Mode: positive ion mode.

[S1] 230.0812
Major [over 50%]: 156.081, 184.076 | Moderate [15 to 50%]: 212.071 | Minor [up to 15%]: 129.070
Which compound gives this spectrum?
Formula only (level 4): C13H11NO3, [M+H]+. tR 3.2 min.
Peak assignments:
- 129.070 = C10H9+ loss of C3H3NO3
- 156.081 = C11H10N+ loss of C2H2O3
- 184.076 = C12H10NO+ loss of CH2O2
- 212.071 = C13H10NO2+ loss of H2O

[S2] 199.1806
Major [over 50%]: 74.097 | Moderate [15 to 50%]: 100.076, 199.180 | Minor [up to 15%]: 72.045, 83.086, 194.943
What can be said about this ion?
C11H23N2O+; most likely C11H22N2O as [M+H]+. No structure assigned. Likely class: Organic carbonic acids and derivatives. tR 3.2 min.
Peak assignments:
- 72.045 = C3H6NO+ loss of C8H17N
- 74.097 = C4H12N+ loss of C7H11NO
- 83.086 = C6H11+ loss of C5H12N2O
- 100.076 = C5H10NO+ loss of C6H13N
- 199.180 = precursor
Ranked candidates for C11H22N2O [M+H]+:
- 3-cyclohexyl-1,1-diethylurea, CCN(CC)C(=O)NC1CCCCC1 20%
- other 80%

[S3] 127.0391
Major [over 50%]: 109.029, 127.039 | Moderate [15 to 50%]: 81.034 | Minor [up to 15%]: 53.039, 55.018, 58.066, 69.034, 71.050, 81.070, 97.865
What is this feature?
Ion formula C6H7O3+; adduct and structure open. tR 3.1 min.
Peak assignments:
- 53.039 = C4H5+ loss of C2H2O3
- 55.018 = C3H3O+ loss of C3H4O2
- 69.034 = C4H5O+ loss of C2H2O2
- 71.050 = C4H7O+ loss of C2O2
- 81.034 = C5H5O+ loss of CH2O2
- 109.029 = C6H5O2+ loss of H2O
- 127.039 = precursor

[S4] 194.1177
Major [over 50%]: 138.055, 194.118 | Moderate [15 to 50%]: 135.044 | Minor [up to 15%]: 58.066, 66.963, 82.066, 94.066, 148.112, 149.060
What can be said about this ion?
Ion formula C11H16NO2+; adduct and structure open. Possibly formed in the source. tR 3.2 min.
Peak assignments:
- 58.066 = C3H8N+ loss of C8H8O2
- 82.066 = C5H8N+ loss of C6H8O2
- 94.066 = C6H8N+ loss of C5H8O2
- 135.044 = C8H7O2+ loss of C3H9N
- 138.055 = C7H8NO2+ loss of C4H8
- 148.112 = C10H14N+ loss of CH2O2
- 149.060 = C9H9O2+ loss of C2H7N
- 194.118 = precursor

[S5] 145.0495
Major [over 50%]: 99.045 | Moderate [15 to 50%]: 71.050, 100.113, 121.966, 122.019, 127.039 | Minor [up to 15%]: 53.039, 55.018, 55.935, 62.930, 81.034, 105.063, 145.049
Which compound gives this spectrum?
Ion formula C6H9O4+; adduct and structure open. Possibly formed in the source. tR 3.1 min.
Peak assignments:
- 53.039 = C4H5+ loss of C2H4O4
- 55.018 = C3H3O+ loss of C3H6O3
- 71.050 = C4H7O+ loss of C2H2O3
- 81.034 = C5H5O+ loss of CH2O2 + H2O
- 99.045 = C5H7O2+ loss of CH2O2
- 127.039 = C6H7O3+ loss of H2O
- 145.049 = precursor

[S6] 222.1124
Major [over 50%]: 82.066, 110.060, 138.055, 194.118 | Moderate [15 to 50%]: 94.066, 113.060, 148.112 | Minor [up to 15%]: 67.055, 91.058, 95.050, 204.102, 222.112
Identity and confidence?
C12H16NO3+; most likely C12H15NO3 as [M+H]+. No structure assigned. tR 3.1 min.
Peak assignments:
- 67.055 = C5H7+ loss of C7H9NO3
- 82.066 = C5H8N+ loss of C7H8O3
- 94.066 = C6H8N+ loss of C6H8O3
- 95.050 = C6H7O+ loss of C6H9NO2
- 110.060 = C6H8NO+ loss of C6H8O2
- 113.060 = C6H9O2+ loss of C6H7NO
- 138.055 = C7H8NO2+ loss of C5H8O
- 148.112 = C10H14N+ loss of C2H2O3
- 194.118 = C11H16NO2+ loss of CO
- 204.102 = C12H14NO2+ loss of H2O
- 222.112 = precursor
Ranked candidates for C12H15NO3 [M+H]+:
- CCC(C)C1C(=O)OCc2ccc(C=O)n21 31%
- Cc1ccc(C=O)n1C1C(=O)OC(C)C1C (in silico) 3%
- other 66%

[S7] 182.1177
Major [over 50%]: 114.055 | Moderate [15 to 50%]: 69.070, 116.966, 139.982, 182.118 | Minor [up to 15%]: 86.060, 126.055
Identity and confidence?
Ion formula C10H16NO2+; adduct and structure open. tR 3.2 min.
Peak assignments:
- 69.070 = C5H9+ loss of C5H7NO2
- 86.060 = C4H8NO+ loss of C6H8O
- 114.055 = C5H8NO2+ loss of C5H8
- 126.055 = C6H8NO2+ loss of C4H8
- 182.118 = precursor
Ranked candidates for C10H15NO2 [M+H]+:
- 3-methyl-1-(3-methylbut-2-enyl)pyrrolidine-2,5-dione, CC(C)=CCN1C(=O)CC(C)C1=O 13%
- 3-methyl-1-pent-2-enylpyrrolidine-2,5-dione, CCC=CCN1C(=O)CC(C)C1=O 7%
- 1-pent-4-enylpiperidine-2,6-dione, C=CCCCN1C(=O)CCCC1=O 5%
- other 75%

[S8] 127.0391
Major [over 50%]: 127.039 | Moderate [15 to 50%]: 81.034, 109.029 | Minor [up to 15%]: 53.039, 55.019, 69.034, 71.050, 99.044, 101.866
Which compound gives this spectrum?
Ion formula C6H7O3+; adduct and structure open. tR 3.1 min.
Peak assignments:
- 53.039 = C4H5+ loss of C2H2O3
- 55.019 = C3H3O+ loss of C3H4O2
- 69.034 = C4H5O+ loss of C2H2O2
- 71.050 = C4H7O+ loss of C2O2
- 81.034 = C5H5O+ loss of CH2O2
- 99.044 = C5H7O2+ loss of CO
- 109.029 = C6H5O2+ loss of H2O
- 127.039 = precursor

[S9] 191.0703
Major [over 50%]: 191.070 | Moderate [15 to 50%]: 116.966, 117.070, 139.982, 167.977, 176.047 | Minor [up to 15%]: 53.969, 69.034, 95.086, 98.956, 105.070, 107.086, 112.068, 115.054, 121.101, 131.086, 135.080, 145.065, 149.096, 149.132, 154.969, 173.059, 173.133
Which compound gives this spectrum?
Ion formula C11H11O3+; adduct and structure open. tR 3.2 min.
Peak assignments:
- 69.034 = C4H5O+ loss of C7H6O2
- 105.070 = C8H9+ loss of C3H2O3
- 107.086 = C8H11+ loss of C3O3
- 115.054 = C9H7+ loss of C2H4O3
- 117.070 = C9H9+ loss of C2H2O3
- 135.080 = C9H11O+ loss of C2O2
- 145.065 = C10H9O+ loss of CH2O2
- 173.059 = C11H9O2+ loss of H2O
- 176.047 = C10H8O3+•
- 191.070 = precursor

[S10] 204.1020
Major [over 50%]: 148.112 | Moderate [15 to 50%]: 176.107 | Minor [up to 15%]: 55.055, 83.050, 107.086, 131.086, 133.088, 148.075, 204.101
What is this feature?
Ion formula C12H14NO2+; adduct and structure open. tR 3.0 min.
Peak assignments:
- 55.055 = C4H7+ loss of C8H7NO2
- 83.050 = C5H7O+ loss of C7H7NO
- 107.086 = C8H11+ loss of C4H3NO2
- 131.086 = C10H11+ loss of C2H3NO2
- 148.075 = C9H10NO+ loss of C3H4O
- 148.112 = C10H14N+ loss of C2O2
- 176.107 = C11H14NO+ loss of CO
- 204.101 = precursor

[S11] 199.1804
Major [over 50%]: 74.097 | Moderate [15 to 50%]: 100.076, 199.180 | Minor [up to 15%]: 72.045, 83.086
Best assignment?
C11H23N2O+; most likely C11H22N2O as [M+H]+. No structure assigned. Likely class: Organic carbonic acids and derivatives. tR 3.1 min.
Peak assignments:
- 72.045 = C3H6NO+ loss of C8H17N
- 74.097 = C4H12N+ loss of C7H11NO
- 83.086 = C6H11+ loss of C5H12N2O
- 100.076 = C5H10NO+ loss of C6H13N
- 199.180 = precursor
Ranked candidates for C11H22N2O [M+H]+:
- 3-cyclohexyl-1,1-diethylurea, CCN(CC)C(=O)NC1CCCCC1 20%
- other 80%

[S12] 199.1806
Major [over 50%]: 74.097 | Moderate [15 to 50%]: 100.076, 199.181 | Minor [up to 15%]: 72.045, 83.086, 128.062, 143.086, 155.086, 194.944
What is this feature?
Ion formula C11H23N2O+; adduct and structure open. Likely class: Organic carbonic acids and derivatives. Possibly formed in the source. tR 3.0 min.
Peak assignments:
- 72.045 = C3H6NO+ loss of C8H17N
- 74.097 = C4H12N+ loss of C7H11NO
- 83.086 = C6H11+ loss of C5H12N2O
- 100.076 = C5H10NO+ loss of C6H13N
- 199.181 = precursor

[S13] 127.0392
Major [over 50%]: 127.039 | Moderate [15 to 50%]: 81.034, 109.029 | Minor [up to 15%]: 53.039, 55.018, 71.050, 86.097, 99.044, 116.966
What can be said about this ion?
Putatively Phloroglucinol (C6H6O3, [M+H]+): Oc1cc(O)cc(O)c1 The isomer 5-Hydroxymethyl-2-furancarboxaldehyde (O=Cc1ccc(CO)o1) fits about as well. Class: Phenols. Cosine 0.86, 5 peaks. tR 3.2 min.
Peak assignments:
- 53.039 = C4H5+ loss of C2H2O3
- 71.050 = C4H7O+ loss of C2O2
- 81.034 = C5H5O+ loss of CH2O2
- 99.044 = C5H7O2+ loss of CO
- 109.029 = C6H5O2+ loss of H2O
- 127.039 = precursor

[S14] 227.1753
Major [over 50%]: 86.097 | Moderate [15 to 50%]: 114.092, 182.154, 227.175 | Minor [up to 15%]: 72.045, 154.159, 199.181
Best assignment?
Ion formula C12H23N2O2+; adduct and structure open. Likely class: Carboxylic acids and derivatives. tR 3.0 min.
Peak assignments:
- 72.045 = C3H6NO+ loss of C9H17NO
- 86.097 = C5H12N+ loss of C7H11NO2
- 114.092 = C6H12NO+ loss of C6H11NO
- 154.159 = C10H20N+ loss of C2H3NO2
- 182.154 = C11H20NO+ loss of CH3NO
- 199.181 = C11H23N2O+ loss of CO
- 227.175 = precursor

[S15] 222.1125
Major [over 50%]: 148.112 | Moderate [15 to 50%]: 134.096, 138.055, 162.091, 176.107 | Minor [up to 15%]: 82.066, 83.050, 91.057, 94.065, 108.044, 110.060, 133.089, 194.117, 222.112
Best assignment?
C12H16NO3+; most likely C12H15NO3 as [M+H]+. No structure assigned. tR 3.0 min.
Peak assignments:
- 82.066 = C5H8N+ loss of C7H8O3
- 83.050 = C5H7O+ loss of C7H9NO2
- 94.065 = C6H8N+ loss of C6H8O3
- 108.044 = C6H6NO+ loss of C6H10O2
- 110.060 = C6H8NO+ loss of C6H8O2
- 134.096 = C9H12N+ loss of C3H4O3
- 138.055 = C7H8NO2+ loss of C5H8O
- 148.112 = C10H14N+ loss of C2H2O3
- 162.091 = C10H12NO+ loss of C2H4O2
- 176.107 = C11H14NO+ loss of CH2O2
- 194.117 = C11H16NO2+ loss of CO
- 222.112 = precursor
Ranked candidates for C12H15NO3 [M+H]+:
- CCC(C)C1C(=O)OCc2ccc(C=O)n21 10%
- other 90%

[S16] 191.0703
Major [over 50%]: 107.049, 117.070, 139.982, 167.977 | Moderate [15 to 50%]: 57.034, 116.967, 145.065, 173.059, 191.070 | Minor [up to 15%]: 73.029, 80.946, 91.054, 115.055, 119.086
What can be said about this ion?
Ion formula C11H11O3+; adduct and structure open. tR 3.1 min.
Peak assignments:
- 57.034 = C3H5O+ loss of C8H6O2
- 73.029 = C3H5O2+ loss of C8H6O
- 91.054 = C7H7+ loss of C4H4O3
- 107.049 = C7H7O+ loss of C4H4O2
- 115.055 = C9H7+ loss of C2H4O3
- 117.070 = C9H9+ loss of C2H2O3
- 119.086 = C9H11+ loss of C2O3
- 145.065 = C10H9O+ loss of CH2O2
- 173.059 = C11H9O2+ loss of H2O
- 191.070 = precursor
Ranked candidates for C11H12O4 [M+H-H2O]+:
- Benzylsuccinic acid, O=C(O)CC(Cc1ccccc1)C(=O)O 30%
- other 70%

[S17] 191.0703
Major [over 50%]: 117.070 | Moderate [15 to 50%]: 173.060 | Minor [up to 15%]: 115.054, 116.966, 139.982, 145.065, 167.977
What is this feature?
Ion formula C11H11O3+; adduct and structure open. tR 3.0 min.
Peak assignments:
- 115.054 = C9H7+ loss of C2H4O3
- 117.070 = C9H9+ loss of C2H2O3
- 145.065 = C10H9O+ loss of CH2O2
- 173.060 = C11H9O2+ loss of H2O

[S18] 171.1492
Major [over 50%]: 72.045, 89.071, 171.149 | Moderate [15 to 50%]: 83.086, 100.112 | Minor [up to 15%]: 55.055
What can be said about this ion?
C9H19N2O+; most likely C9H18N2O as [M+H]+. No structure assigned. tR 3.0 min.
Peak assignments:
- 55.055 = C4H7+ loss of C5H12N2O
- 72.045 = C3H6NO+ loss of C6H13N
- 83.086 = C6H11+ loss of C3H8N2O
- 89.071 = C3H9N2O+ loss of C6H10
- 100.112 = C6H14N+ loss of C3H5NO
- 171.149 = precursor
Ranked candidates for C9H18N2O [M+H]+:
- 3-Cyclohexyl-1,1-dimethylurea, CN(C)C(=O)NC1CCCCC1 28%
- other 72%

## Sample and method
The study covers: Botrytis cinerea, Bacillus subtilis
Instrument: Q Exactive HF
Preparation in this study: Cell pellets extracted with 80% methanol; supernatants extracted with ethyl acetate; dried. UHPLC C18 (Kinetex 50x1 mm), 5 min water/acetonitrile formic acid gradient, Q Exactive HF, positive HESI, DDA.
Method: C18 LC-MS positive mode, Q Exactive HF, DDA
Project: Botrytis-Bacillus - Interaction
Tags: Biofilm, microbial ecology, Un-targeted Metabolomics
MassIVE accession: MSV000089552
